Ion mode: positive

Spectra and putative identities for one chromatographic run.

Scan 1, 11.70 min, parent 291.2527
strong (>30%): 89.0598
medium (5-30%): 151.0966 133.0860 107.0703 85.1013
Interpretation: Main product ions: 151.0966 C6H15O4+, 107.0703 C4H11O3+, 85.1013 C6H13+. Likely formula C16H34O4 ([M+H]+, ion C16H35O4+). Class: Organooxygen compounds. Estimated probability 1.00.
Candidates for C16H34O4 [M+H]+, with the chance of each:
30% 2-[2-(2-decoxyethoxy)ethoxy]ethanol, CCCCCCCCCCOCCOCCOCCO
16% 2-[2-[2-(8-methylnonoxy)ethoxy]ethoxy]ethanol, CC(C)CCCCCCCOCCOCCOCCO
6% 2-[2-[2-(7-methylnonoxy)ethoxy]ethoxy]ethanol, CCC(C)CCCCCCOCCOCCOCCO
6% 2-[2-[2-(3-methylnonoxy)ethoxy]ethoxy]ethanol, CCCCCCC(C)CCOCCOCCOCCO
42% something else

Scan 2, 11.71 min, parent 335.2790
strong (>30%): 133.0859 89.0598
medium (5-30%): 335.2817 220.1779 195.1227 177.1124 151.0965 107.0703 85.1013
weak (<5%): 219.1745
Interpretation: Assigned ions: 195.1227 C8H19O5+, 151.0965 C6H15O4+, 107.0703 C4H11O3+. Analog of Tetraethyleneglycol monobutyl ether (CCCCOCCOCCOCCOCCO); mass difference +84.0939, +C6H12. Formula C18H38O5, [M+H]+. The link is tentative.

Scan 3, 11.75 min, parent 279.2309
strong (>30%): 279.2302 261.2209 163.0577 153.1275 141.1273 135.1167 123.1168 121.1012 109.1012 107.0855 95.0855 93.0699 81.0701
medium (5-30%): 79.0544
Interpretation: Peaks explained: 95.0855 C7H11+, 81.0701 C6H9+. Ion formula C18H31O2+; adduct and structure open. Estimated probability 1.00.

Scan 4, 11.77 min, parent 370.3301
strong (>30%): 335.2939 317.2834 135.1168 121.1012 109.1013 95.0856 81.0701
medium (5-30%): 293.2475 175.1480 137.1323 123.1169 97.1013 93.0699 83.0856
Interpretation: Peaks explained: 335.2939 C22H39O2+, 317.2834 C22H37O+, 121.1012 C9H13+, 109.1013 C8H13+, 95.0856 C7H11+, 81.0701 C6H9+. Ion formula C22H44NO3+; adduct and structure open. Estimated probability 0.99.

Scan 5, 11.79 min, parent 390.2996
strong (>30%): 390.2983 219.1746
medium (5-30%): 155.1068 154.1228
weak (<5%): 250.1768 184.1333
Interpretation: Main product ions: 219.1746 C15H23O+, 184.1333 C10H18NO2+, 155.1068 C9H15O2+, 154.1228 C9H16NO+. Likely formula C24H39NO3 ([M+H]+, ion C24H40NO3+). Class: Benzene and substituted derivatives. Estimated probability 0.94.

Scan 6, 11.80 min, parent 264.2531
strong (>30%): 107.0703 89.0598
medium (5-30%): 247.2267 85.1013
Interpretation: Peaks explained: 247.2267 C14H31O3+, 107.0703 C4H11O3+, 85.1013 C6H13+. Likely formula C14H30O3 ([M+NH4]+, ion C14H34NO3+). Class: Organooxygen compounds. Estimated probability 0.98.
Candidates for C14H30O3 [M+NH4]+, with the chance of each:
30% 2-(2-decoxyethoxy)ethanol, CCCCCCCCCCOCCOCCO
7% 2-[2-(8-methylnonoxy)ethoxy]ethanol, CC(C)CCCCCCCOCCOCCO
63% something else

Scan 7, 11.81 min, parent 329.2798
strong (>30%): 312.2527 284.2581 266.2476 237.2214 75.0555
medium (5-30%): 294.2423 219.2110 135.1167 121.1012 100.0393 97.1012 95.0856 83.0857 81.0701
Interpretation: Fragments: 237.2214 C16H29O+, 75.0555 C2H7N2O+. Likely formula C18H36N2O3 ([M+H]+, ion C18H37N2O3+). Estimated probability 0.84.

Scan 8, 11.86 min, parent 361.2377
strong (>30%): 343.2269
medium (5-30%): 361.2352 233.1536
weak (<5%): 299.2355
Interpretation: Main product ions: 343.2269 C22H31O3+, 299.2355 C21H31O+, 233.1536 C15H21O2+. Likely formula C22H32O4 ([M+H]+, ion C22H33O4+). Estimated probability 0.95.

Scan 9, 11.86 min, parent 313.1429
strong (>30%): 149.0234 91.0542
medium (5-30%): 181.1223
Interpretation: Fragment formulas: 181.1223 C11H17O2+, 149.0234 C8H5O3+, 91.0542 C7H7+. Benzyl butyl phthalate, CCCCOC(=O)c1ccccc1C(=O)OCc1ccccc1 or a close isomer (C19H20O4, [M+H]+). Class: Benzene and substituted derivatives. Estimated probability 0.94.
Candidates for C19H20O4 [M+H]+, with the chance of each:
94% Benzyl butyl phthalate, CCCCOC(=O)c1ccccc1C(=O)OCc1ccccc1
6% something else

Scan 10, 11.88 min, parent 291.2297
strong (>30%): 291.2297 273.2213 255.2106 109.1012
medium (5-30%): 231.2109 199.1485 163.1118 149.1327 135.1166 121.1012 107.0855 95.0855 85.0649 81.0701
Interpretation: Peaks explained: 273.2213 C19H29O+, 109.1012 C8H13+. Likely formula C19H30O2 ([M+H]+, ion C19H31O2+). Estimated probability 0.86.

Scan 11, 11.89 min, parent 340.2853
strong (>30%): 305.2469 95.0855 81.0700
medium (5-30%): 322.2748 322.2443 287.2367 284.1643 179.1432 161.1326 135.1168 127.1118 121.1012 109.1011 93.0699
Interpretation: Main product ions: 305.2469 C20H33O2+, 95.0855 C7H11+. Ion formula C20H38NO3+; adduct and structure open. Estimated probability 1.00.

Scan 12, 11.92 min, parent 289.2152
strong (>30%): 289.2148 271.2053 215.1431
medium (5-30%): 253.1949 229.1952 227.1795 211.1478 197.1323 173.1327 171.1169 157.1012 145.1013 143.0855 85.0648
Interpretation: Fragments: 271.2053 C19H27O+, 253.1949 C19H25+, 215.1431 C15H19O+. Ion formula C19H29O2+; adduct and structure open. Estimated probability 1.00.

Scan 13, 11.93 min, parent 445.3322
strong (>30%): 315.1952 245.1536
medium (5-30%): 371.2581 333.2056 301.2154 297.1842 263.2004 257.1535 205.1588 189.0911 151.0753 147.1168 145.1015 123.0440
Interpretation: Fragments: 371.2581 C24H35O3+, 315.1952 C20H27O3+, 245.1536 C16H21O2+, 189.0911 C12H13O2+. Formula only (level 4): ion C28H45O4+; adduct uncertain.

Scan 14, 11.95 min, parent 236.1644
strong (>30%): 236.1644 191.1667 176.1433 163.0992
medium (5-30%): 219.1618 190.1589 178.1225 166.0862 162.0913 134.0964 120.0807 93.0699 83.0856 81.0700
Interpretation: Fragment formulas: 176.1433 C12H18N+, 166.0862 C9H12NO2+, 162.0913 C10H12NO+. Likely formula C14H21NO2 ([M+H]+, ion C14H22NO2+). Estimated probability 0.94.

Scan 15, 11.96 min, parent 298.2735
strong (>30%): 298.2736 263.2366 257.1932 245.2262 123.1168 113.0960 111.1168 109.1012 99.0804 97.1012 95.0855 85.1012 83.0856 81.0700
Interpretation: Main product ions: 97.1012 C7H13+, 95.0855 C7H11+. Ion formula C18H36NO2+; adduct and structure open. Class: Fatty Acyls. Estimated probability 1.00.

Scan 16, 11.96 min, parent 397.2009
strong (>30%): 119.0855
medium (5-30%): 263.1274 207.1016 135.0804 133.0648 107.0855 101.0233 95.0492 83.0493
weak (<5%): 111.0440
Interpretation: Fragments: 135.0804 C9H11O+, 119.0855 C9H11+. Ion formula probably C24H29O5+. Estimated probability 0.74.

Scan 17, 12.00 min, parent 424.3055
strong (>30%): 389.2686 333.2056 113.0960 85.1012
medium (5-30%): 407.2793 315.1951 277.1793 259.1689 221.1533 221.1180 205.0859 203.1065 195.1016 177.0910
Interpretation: Assigned ions: 389.2686 C24H37O4+, 113.0960 C7H13O+, 85.1012 C6H13+. Likely formula C24H38O5 ([M+NH4]+, ion C24H42NO5+). Estimated probability 0.98.

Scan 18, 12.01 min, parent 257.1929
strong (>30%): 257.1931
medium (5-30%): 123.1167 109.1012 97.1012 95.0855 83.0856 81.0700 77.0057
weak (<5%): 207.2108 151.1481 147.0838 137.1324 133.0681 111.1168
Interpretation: Peaks explained: 123.1167 C9H15+, 109.1012 C8H13+, 97.1012 C7H13+, 95.0855 C7H11+, 83.0856 C6H11+, 81.0700 C6H9+. Likely formula C15H28OS ([M+H]+, ion C15H29OS+). Estimated probability 0.90.

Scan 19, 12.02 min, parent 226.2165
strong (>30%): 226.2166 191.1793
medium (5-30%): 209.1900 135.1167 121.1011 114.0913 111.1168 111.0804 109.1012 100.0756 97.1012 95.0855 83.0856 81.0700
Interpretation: Assigned ions: 191.1793 C14H23+, 97.1012 C7H13+, 83.0856 C6H11+. Ion formula probably C14H28NO+. Estimated probability 0.85.

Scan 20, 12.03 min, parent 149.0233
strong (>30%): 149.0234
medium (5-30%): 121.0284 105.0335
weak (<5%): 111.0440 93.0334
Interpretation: Fragments: 121.0284 C7H5O2+, 105.0335 C7H5O+, 93.0334 C6H5O+. Ion formula C8H5O3+; adduct and structure open. Estimated probability 1.00.

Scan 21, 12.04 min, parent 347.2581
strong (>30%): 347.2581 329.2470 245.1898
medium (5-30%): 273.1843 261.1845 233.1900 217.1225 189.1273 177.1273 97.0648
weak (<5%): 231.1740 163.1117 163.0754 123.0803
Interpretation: Ion formula C22H35O3+; adduct and structure open. Estimated probability 0.99.

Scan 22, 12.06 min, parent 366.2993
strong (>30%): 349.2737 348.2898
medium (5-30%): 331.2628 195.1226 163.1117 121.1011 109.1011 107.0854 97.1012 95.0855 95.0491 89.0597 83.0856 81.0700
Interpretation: Assigned ions: 349.2737 C22H37O3+, 348.2898 C22H38NO2+, 331.2628 C22H35O2+, 95.0855 C7H11+. Ion formula C22H40NO3+; adduct and structure open. Estimated probability 0.99.

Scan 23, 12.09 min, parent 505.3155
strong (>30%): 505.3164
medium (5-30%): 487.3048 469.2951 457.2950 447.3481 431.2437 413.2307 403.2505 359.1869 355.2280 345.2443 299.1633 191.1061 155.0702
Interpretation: Peaks explained: 487.3048 C29H43O6+, 403.2505 C24H35O5+. Ion formula probably C29H45O7+. Estimated probability 0.78.

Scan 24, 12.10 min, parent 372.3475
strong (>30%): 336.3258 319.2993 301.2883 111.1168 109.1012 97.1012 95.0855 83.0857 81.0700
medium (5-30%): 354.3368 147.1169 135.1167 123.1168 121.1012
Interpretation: Peaks explained: 319.2993 C22H39O+, 111.1168 C8H15+, 97.1012 C7H13+, 95.0855 C7H11+, 83.0857 C6H11+, 81.0700 C6H9+. Ion formula C22H46NO3+; adduct and structure open. Estimated probability 1.00.

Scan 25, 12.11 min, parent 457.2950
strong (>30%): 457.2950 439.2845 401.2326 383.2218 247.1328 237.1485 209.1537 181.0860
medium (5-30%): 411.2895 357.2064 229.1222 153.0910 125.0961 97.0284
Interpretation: Fragment formulas: 439.2845 C28H39O4+, 209.1537 C13H21O2+, 181.0860 C10H13O3+. Ion formula C28H41O5+; adduct and structure open. Estimated probability 0.99.

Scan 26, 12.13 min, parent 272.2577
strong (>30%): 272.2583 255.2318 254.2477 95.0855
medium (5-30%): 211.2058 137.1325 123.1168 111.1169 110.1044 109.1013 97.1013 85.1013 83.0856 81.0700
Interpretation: Losses: H3N (ammonia) to 255.2318, H2O (water) to 254.2477. [M+H]+ of C16H33NO2. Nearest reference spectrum Myristoyl Ethanolamide, CCCCCCCCCCCCCC(=O)NCCO; the fit is partial, so an isomer is as likely. Branching and double-bond position are not determined by this spectrum. Compound class: Organic nitrogen compounds > Organonitrogen compounds.

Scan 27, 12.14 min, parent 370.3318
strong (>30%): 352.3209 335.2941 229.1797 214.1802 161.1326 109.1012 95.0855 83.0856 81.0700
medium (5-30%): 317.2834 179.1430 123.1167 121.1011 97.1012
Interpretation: Assigned ions: 335.2941 C22H39O2+, 95.0855 C7H11+. Ion formula C22H44NO3+; adduct and structure open. Estimated probability 0.99.

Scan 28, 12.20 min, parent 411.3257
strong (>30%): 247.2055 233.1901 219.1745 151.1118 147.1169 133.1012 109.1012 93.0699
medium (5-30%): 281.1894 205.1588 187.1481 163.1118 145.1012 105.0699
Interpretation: Assigned ions: 247.2055 C17H27O+, 219.1745 C15H23O+. Likely formula C28H42O2 ([M+H]+, ion C28H43O2+). Estimated probability 0.94.

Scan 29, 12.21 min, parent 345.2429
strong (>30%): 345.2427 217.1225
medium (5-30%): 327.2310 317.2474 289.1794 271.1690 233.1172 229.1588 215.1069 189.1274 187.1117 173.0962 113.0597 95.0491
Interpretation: Main product ions: 233.1172 C14H17O3+, 217.1225 C14H17O2+, 113.0597 C6H9O2+. Ion formula C22H33O3+; adduct and structure open. Estimated probability 1.00.

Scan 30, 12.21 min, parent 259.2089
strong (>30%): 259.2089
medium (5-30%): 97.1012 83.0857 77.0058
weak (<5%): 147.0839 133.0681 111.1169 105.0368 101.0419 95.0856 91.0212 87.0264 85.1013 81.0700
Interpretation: Assigned ions: 97.1012 C7H13+, 83.0857 C6H11+. Likely formula C15H30OS ([M+H]+, ion C15H31OS+). Estimated probability 0.92.
